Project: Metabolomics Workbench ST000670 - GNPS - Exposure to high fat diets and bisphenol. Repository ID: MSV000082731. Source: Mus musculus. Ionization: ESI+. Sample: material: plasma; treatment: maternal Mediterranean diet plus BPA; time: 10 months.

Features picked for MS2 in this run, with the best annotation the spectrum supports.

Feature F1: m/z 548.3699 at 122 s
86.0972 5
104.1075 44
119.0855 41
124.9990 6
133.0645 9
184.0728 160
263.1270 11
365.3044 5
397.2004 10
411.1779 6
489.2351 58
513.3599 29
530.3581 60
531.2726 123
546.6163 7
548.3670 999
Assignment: Fragments are those of a lysophosphatidylcholine. Mass fits LPC 20:2, C28H54NO7P, as [M+H]+.
Annotated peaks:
- 548.3670 = C28H55NO7P+ precursor
- 530.3581 = C28H53NO6P+
- 513.3599 = C28H52NO5P+•
- 263.1270 = C15H19O4+
- 184.0728 = C5H15NO4P+
- 133.0645 = C9H9O+
- 119.0855 = C9H11+
- 104.1075 = C5H14NO+

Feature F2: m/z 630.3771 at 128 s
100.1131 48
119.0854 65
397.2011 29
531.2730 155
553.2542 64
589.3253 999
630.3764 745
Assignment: Not annotated.

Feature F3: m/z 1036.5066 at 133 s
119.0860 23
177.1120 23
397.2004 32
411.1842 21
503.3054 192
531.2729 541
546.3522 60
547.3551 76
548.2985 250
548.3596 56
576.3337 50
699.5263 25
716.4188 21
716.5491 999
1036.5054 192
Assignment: Not annotated.

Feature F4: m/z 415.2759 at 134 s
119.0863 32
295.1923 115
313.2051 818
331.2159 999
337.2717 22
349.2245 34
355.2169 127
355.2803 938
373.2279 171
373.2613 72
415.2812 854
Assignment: Not annotated.

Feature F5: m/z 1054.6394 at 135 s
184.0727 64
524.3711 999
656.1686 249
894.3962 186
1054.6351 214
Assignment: No confident match or formula.

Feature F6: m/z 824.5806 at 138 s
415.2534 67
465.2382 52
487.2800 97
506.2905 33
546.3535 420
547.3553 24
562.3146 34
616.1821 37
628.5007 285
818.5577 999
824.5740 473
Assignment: Unassigned.

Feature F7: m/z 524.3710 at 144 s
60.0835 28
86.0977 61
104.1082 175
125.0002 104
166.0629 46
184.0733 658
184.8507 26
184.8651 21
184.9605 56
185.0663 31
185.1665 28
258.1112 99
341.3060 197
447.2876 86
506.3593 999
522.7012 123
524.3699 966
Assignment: LPC 18:0, C26H54NO7P, [M+H]+; lysophosphatidylcholine by its class-specific fragments.
Annotated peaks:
- 524.3699 = C26H55NO7P+ precursor
- 506.3593 = C26H53NO6P+
- 447.2876 = C23H44O6P+
- 341.3060 = C21H41O3+
- 184.0733 = C5H15NO4P+
- 166.0629 = C5H13NO3P+
- 125.0002 = C2H6O4P+
- 104.1082 = C5H14NO+

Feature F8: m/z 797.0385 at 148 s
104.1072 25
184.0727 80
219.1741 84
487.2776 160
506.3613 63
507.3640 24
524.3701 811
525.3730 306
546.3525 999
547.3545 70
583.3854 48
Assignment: No confident match or formula.

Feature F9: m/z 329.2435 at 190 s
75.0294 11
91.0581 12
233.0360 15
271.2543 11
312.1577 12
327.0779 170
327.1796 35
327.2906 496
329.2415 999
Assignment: No confident match or formula.

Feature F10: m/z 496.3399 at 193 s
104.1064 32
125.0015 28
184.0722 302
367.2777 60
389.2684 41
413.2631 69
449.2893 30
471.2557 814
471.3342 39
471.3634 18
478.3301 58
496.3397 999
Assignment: Level 3: LPC 16:0 | C24H50NO7P | [M+H]+.
Annotated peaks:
- 496.3397 = C24H51NO7P+ precursor
- 478.3301 = C24H49NO6P+
- 184.0722 = C9H12O4+•
